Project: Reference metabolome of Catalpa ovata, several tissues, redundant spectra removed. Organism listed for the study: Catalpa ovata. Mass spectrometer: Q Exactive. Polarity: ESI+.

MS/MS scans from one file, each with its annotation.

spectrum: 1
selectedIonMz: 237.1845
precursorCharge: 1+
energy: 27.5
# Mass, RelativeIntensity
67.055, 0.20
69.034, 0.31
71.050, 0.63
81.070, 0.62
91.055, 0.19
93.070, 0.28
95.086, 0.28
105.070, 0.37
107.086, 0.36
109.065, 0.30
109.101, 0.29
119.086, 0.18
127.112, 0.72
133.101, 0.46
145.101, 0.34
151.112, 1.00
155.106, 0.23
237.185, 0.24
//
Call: Fragments: 151.112 C10H15O+, 127.112 C8H15O+, 81.070 C6H9+, 71.050 C4H7O+. Ion formula C15H25O2+; adduct and structure open.

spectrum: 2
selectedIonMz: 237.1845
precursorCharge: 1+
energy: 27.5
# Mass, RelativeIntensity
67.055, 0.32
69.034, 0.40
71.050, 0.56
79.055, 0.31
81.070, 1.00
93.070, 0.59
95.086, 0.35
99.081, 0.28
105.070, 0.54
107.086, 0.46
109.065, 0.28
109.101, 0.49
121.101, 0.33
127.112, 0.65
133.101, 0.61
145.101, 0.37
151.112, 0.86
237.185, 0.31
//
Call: Fragment formulas: 151.112 C10H15O+, 127.112 C8H15O+, 81.070 C6H9+. Ion formula C15H25O2+; adduct and structure open.

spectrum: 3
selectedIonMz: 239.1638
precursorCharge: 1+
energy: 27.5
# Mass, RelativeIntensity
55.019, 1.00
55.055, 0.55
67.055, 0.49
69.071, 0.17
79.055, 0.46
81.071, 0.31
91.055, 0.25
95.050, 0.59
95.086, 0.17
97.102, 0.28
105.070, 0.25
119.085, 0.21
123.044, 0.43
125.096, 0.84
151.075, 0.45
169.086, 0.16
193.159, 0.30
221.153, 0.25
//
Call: Assigned ions: 125.096 C8H13O+, 95.050 C6H7O+, 79.055 C6H7+, 67.055 C5H7+, 55.055 C4H7+, 55.019 C3H3O+. Ion formula C14H23O3+; adduct and structure open.

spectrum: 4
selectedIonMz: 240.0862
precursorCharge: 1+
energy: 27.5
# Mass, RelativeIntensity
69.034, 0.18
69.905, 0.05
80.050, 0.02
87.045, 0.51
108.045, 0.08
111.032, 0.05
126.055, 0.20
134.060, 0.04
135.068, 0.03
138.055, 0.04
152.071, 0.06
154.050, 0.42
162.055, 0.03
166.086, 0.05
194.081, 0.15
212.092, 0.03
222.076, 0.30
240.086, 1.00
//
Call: Fragments: 222.076 C11H12NO4+, 154.050 C7H8NO3+, 87.045 C4H7O2+. C11H14NO5+; most likely C11H13NO5 as [M+H]+. No structure assigned.

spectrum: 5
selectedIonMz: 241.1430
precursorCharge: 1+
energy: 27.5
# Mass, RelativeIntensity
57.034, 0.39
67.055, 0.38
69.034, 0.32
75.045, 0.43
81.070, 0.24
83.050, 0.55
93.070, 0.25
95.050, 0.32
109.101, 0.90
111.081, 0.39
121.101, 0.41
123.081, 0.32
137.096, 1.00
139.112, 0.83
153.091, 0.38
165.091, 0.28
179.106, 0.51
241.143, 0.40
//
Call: Peaks explained: 139.112 C9H15O+, 137.096 C9H13O+, 109.101 C8H13+. C13H21O4+; most likely C13H20O4 as [M+H]+. No structure assigned.
Candidates for C13H20O4 [M+H]+, with the chance of each: CC1=CC(=O)CC(C)(C)C1C(=O)C(O)C(C)O (in silico) 0.12; CC1=CC(=O)CC(C)(C)C12OC(C)C(O)C2O 0.05; other 0.83

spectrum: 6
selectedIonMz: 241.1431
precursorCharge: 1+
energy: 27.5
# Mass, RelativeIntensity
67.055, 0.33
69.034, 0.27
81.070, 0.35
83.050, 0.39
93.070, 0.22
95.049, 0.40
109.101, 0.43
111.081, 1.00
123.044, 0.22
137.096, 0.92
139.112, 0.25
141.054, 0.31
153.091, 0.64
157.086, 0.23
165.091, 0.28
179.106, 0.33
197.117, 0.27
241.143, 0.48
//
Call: Peaks explained: 153.091 C9H13O2+, 137.096 C9H13O+, 111.081 C7H11O+, 109.101 C8H13+, 95.049 C6H7O+, 83.050 C5H7O+. C13H21O4+; most likely C13H20O4 as [M+H]+. No structure assigned.

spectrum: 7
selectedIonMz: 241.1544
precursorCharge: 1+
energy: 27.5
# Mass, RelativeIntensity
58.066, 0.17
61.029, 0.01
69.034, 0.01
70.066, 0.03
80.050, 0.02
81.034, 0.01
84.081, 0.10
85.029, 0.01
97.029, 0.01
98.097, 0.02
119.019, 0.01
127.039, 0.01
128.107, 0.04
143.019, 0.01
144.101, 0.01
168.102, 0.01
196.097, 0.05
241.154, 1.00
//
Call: Peaks explained: 196.097 C10H14NO3+, 128.107 C7H14NO+, 84.081 C5H10N+, 80.050 C5H6N+, 70.066 C4H8N+, 58.066 C3H8N+. Ion formula C12H21N2O3+; adduct and structure open. Likely class: Carboxylic acids and derivatives.
Candidates, with the chance of each: N,N-dimethyl-prolyl-proline, C[N+]1(C)CCCC1C(=O)N1CCCC1C(=O)O as [M]+ 0.30; CN(C)CCC=CC(=O)N1CCCC1C(=O)O as [M+H]+ (in silico) 0.03; other 0.67

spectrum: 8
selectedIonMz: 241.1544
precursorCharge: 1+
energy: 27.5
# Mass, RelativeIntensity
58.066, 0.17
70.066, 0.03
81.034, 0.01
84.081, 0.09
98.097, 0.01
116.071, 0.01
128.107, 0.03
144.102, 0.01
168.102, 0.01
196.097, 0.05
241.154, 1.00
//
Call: Fragments: 196.097 C10H14NO3+, 84.081 C5H10N+, 58.066 C3H8N+. Ion formula C12H21N2O3+; adduct and structure open. Likely class: Carboxylic acids and derivatives.
Candidates, with the chance of each: N,N-dimethyl-prolyl-proline, C[N+]1(C)CCCC1C(=O)N1CCCC1C(=O)O as [M]+ 0.30; CN(C)CCC=CC(=O)N1CCCC1C(=O)O as [M+H]+ (in silico) 0.03; other 0.67

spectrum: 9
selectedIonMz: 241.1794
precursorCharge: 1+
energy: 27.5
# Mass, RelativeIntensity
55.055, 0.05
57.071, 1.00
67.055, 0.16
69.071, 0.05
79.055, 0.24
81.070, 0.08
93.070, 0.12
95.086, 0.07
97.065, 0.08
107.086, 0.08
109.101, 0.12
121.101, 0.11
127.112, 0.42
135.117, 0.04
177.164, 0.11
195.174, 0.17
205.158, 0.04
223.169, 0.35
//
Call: Fragment formulas: 127.112 C8H15O+, 57.071 C4H9+. Ion formula C14H25O3+; adduct and structure open.

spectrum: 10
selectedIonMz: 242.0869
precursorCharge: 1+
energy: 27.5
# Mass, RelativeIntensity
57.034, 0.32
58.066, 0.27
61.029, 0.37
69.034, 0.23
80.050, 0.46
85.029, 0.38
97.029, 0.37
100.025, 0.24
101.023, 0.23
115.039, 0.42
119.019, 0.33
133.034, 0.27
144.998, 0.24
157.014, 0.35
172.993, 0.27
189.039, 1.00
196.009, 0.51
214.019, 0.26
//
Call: Fragments: 189.039 C7H9O6+, 157.014 C6H5O5+, 115.039 C5H7O3+, 97.029 C5H5O2+, 85.029 C4H5O2+, 61.029 C2H5O2+. Ion formula C7H16NO8+; adduct and structure open.

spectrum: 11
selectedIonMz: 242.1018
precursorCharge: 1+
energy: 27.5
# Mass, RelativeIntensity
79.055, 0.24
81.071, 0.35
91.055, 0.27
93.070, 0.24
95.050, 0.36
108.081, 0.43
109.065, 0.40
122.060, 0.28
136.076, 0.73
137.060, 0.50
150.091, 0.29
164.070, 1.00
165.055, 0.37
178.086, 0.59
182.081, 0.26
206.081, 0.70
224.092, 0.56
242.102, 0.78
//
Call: Fragments: 224.092 C11H14NO4+, 206.081 C11H12NO3+, 178.086 C10H12NO2+, 164.070 C9H10NO2+, 137.060 C8H9O2+, 136.076 C8H10NO+. Ion formula C11H16NO5+; adduct and structure open.

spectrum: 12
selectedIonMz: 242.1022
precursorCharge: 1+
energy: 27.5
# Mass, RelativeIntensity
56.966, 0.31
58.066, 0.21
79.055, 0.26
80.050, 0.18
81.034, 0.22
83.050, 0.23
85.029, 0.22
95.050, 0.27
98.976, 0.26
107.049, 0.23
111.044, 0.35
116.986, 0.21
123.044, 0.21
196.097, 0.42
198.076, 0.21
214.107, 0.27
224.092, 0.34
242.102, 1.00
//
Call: Peaks explained: 224.092 C11H14NO4+, 196.097 C10H14NO3+, 111.044 C6H7O2+. Ion formula C11H16NO5+; adduct and structure open.

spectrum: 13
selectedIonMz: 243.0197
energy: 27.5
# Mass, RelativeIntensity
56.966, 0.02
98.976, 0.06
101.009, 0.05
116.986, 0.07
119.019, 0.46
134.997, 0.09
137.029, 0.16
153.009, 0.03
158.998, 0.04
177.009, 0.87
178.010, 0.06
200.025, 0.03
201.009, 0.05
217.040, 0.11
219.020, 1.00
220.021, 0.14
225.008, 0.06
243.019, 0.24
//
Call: Not annotated.

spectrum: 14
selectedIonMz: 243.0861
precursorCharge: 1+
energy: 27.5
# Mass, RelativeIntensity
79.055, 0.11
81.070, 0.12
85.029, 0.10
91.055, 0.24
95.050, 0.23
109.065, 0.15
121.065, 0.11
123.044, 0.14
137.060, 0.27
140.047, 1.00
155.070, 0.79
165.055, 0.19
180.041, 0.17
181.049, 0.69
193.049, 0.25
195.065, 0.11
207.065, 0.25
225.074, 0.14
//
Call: Fragments: 181.049 C9H9O4+, 155.070 C8H11O3+, 137.060 C8H9O2+. C11H15O6+; most likely C11H14O6 as [M+H]+. No structure assigned. Likely class: Organooxygen compounds.
Candidates for C11H14O6 [M+H]+, with the chance of each: 2,3-dihydroxy-1-(4-hydroxy-3,5-dimethoxyphenyl)propan-1-one, COc1cc(C(=O)C(O)CO)cc(OC)c1O 0.48; methyl 2-hydroxy-2-(4-hydroxy-3,5-dimethoxyphenyl)acetate, COC(=O)C(O)c1cc(OC)c(O)c(OC)c1 0.04; other 0.48

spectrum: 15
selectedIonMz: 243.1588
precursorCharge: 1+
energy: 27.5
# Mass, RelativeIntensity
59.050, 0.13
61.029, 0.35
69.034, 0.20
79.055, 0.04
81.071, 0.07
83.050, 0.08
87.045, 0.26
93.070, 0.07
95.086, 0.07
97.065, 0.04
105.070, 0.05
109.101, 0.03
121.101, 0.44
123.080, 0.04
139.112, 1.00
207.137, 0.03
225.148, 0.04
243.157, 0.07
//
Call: Fragments: 139.112 C9H15O+, 121.101 C9H13+, 87.045 C4H7O2+, 69.034 C4H5O+, 61.029 C2H5O2+, 59.050 C3H7O+. C13H23O4+; most likely C13H22O4 as [M+H]+. No structure assigned.

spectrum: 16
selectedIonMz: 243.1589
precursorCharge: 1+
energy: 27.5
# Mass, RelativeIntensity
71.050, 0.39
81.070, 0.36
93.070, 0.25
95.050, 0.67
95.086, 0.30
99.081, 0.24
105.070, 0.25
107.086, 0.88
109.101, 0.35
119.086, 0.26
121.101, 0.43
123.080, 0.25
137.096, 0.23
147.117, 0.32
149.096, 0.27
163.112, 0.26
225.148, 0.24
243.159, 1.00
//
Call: Main product ions: 121.101 C9H13+, 107.086 C8H11+, 95.050 C6H7O+. C13H23O4+; most likely C13H22O4 as [M+H]+. No structure assigned.

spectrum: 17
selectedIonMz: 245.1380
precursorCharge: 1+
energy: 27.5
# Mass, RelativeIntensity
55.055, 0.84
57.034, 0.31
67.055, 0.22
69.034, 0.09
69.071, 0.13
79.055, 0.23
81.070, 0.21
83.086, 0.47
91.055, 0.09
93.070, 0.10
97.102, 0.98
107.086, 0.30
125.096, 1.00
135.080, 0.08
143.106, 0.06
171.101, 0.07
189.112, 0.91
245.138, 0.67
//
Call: Fragments: 189.112 C9H17O4+, 125.096 C8H13O+, 97.102 C7H13+, 83.086 C6H11+, 57.034 C3H5O+, 55.055 C4H7+. Ion formula C12H21O5+; adduct and structure open.

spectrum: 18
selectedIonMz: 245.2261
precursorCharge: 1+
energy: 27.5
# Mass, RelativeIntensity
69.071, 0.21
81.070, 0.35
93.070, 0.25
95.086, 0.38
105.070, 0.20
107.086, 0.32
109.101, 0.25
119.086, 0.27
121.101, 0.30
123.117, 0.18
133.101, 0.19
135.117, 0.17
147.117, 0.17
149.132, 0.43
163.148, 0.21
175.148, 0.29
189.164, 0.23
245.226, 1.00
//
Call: Assigned ions: 149.132 C11H17+, 95.086 C7H11+. Ion formula C18H29+; adduct and structure open.

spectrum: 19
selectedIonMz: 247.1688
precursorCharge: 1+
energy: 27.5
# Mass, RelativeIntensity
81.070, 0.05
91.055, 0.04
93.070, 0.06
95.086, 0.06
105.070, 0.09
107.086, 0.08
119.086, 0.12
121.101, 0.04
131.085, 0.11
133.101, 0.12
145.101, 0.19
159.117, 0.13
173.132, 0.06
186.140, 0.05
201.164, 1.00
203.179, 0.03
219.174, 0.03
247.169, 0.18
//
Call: Fragments: 201.164 C15H21+, 145.101 C11H13+. C16H23O2+; most likely C16H22O2 as [M+H]+. No structure assigned.

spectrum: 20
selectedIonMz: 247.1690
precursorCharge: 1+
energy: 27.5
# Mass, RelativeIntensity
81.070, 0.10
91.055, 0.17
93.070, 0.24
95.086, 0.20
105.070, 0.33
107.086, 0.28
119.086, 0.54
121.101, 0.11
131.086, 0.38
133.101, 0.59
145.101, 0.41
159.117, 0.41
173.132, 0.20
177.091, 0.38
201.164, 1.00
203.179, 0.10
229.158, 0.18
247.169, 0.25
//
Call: Peaks explained: 201.164 C15H21+, 133.101 C10H13+, 119.086 C9H11+. C16H23O2+; most likely C16H22O2 as [M+H]+. No structure assigned.

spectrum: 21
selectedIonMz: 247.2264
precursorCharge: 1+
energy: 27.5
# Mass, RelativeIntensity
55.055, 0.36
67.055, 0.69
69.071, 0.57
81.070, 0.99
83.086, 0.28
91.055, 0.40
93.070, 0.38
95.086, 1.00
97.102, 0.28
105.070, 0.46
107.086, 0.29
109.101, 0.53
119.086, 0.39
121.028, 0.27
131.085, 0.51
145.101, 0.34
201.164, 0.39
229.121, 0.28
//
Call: Assigned ions: 109.101 C8H13+, 95.086 C7H11+, 93.070 C7H9+, 81.070 C6H9+, 69.071 C5H9+, 67.055 C5H7+. C14H31O3+; most likely C14H30O3 as [M+H]+. No structure assigned.

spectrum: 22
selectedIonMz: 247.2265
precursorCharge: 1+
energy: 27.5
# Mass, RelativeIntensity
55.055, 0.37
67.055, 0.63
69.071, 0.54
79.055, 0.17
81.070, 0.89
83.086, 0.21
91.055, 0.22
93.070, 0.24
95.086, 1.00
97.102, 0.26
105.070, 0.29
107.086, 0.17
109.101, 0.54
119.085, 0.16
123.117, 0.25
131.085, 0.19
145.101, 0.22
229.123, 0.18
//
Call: Main product ions: 95.086 C7H11+, 81.070 C6H9+, 69.071 C5H9+, 67.055 C5H7+. C14H31O3+; most likely C14H30O3 as [M+H]+. No structure assigned.

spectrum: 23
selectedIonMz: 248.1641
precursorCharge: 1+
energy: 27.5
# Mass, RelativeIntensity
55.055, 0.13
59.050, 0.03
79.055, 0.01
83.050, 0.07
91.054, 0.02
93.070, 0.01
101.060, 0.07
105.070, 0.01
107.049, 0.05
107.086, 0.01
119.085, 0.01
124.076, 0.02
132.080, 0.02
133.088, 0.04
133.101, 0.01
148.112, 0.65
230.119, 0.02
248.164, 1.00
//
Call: Ion formula C15H22NO2+; adduct and structure open.

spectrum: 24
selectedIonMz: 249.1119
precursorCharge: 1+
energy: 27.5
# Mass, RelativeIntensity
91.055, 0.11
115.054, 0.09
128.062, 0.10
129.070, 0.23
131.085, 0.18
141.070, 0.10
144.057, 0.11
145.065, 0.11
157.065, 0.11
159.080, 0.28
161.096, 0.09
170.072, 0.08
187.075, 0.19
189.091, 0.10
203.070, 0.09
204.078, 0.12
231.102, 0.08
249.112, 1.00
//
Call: Ion formula C14H17O4+; adduct and structure open.

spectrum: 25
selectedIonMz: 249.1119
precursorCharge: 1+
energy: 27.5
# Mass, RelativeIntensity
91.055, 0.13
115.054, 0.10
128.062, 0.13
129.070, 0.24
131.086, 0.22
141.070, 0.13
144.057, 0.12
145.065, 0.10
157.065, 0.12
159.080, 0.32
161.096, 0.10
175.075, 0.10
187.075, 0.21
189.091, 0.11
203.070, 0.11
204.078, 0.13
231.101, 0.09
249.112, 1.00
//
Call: Assigned ions: 159.080 C11H11O+, 129.070 C10H9+. Ion formula C14H17O4+; adduct and structure open.

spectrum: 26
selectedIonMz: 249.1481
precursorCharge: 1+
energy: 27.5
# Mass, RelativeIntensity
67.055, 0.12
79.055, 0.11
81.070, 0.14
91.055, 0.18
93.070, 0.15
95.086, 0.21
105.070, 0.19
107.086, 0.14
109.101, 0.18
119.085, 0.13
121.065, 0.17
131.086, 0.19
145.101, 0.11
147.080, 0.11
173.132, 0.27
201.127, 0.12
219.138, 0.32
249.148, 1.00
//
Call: Assigned ions: 219.138 C14H19O2+, 173.132 C13H17+, 131.086 C10H11+, 105.070 C8H9+, 95.086 C7H11+, 91.055 C7H7+. Ion formula C15H21O3+; adduct and structure open.

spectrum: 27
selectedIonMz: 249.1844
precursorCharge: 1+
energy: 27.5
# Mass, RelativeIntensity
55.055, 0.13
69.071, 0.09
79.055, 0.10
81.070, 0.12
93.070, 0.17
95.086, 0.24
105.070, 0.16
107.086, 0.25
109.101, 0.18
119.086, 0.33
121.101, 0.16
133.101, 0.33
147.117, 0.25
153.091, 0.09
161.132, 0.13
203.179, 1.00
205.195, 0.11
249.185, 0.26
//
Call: Assigned ions: 203.179 C15H23+, 147.117 C11H15+, 133.101 C10H13+, 119.086 C9H11+, 107.086 C8H11+, 95.086 C7H11+. Level 3: related to the [M+H]+ ion of b-Caryophyllene oxide, C=C1CCC2OC2(C)CCC2C1CC2(C)C, with +CO (+27.9949 Da). Formula C16H24O2, [M+H]+. The formula is firmer than the structure.

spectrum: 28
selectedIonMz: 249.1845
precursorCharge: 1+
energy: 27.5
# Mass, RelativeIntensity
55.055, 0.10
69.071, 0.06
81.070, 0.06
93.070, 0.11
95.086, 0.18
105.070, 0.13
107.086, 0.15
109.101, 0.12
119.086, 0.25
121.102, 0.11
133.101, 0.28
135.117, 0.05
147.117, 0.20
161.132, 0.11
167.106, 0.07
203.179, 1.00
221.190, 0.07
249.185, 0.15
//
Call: Main product ions: 203.179 C15H23+, 147.117 C11H15+, 133.101 C10H13+, 119.086 C9H11+, 107.086 C8H11+, 95.086 C7H11+. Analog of b-Caryophyllene oxide (C=C1CCC2OC2(C)CCC2C1CC2(C)C); mass difference +27.9949, +CO. Formula C16H24O2, [M+H]+. The scaffold is a hypothesis.

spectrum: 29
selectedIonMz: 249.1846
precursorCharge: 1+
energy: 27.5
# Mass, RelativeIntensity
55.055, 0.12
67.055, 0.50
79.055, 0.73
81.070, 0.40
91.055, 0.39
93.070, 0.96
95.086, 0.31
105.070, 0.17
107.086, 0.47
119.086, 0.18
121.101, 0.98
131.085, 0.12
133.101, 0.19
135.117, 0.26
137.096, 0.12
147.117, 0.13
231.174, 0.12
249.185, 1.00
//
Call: Main product ions: 121.101 C9H13+, 107.086 C8H11+, 93.070 C7H9+, 81.070 C6H9+, 79.055 C6H7+, 67.055 C5H7+. Ion formula C16H25O2+; adduct and structure open.
